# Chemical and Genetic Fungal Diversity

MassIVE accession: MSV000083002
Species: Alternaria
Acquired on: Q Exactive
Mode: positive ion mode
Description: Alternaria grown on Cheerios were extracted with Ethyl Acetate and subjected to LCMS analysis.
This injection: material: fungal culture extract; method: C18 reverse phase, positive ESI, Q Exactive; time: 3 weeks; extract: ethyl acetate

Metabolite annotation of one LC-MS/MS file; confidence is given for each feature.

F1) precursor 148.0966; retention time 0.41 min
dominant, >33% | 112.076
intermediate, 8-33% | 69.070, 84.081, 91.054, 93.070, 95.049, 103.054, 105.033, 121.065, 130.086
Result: Ion formula C6H14NO3+; adduct and structure open.
Annotated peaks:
69.070 C5H9+
84.081 C5H10N+
95.049 C6H7O+
112.076 C6H10NO+
130.086 C6H12NO2+

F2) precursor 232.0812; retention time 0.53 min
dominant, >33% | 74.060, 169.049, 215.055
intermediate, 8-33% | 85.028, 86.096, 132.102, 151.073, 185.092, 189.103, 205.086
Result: Ion formula C9H14NO6+; adduct and structure open.
Annotated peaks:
85.028 C4H5O2+
169.049 C8H9O4+
215.055 C9H11O6+

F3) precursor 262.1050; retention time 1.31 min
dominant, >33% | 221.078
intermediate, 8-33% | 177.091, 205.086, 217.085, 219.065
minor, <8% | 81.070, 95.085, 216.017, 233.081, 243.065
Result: Ion formula C12H17NNaO4+; adduct and structure open. This ion alone may not settle the call.
Annotated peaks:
81.070 C6H9+
95.085 C7H11+
177.091 C11H13O2+
205.086 C12H13O3+
221.078 C10H14NaO4+

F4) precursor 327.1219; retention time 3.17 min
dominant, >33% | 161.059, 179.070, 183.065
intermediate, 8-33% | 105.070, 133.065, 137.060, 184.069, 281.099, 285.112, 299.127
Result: Ion formula C19H19O5+; adduct and structure open.
Annotated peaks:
105.070 C8H9+
133.065 C9H9O+
137.060 C8H9O2+
161.059 C10H9O2+
179.070 C10H11O3+
183.065 C9H11O4+
285.112 C17H17O4+
299.127 C18H19O4+

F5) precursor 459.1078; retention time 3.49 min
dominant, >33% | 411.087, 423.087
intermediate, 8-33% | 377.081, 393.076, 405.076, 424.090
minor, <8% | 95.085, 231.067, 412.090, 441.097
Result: C18H17FN8O4P+ fits the precursor and fragments; [M+H]+ of C18H16FN8O4P. Structure not assigned.
Annotated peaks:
95.085 C7H11+
441.097 C18H15FN8O3P+
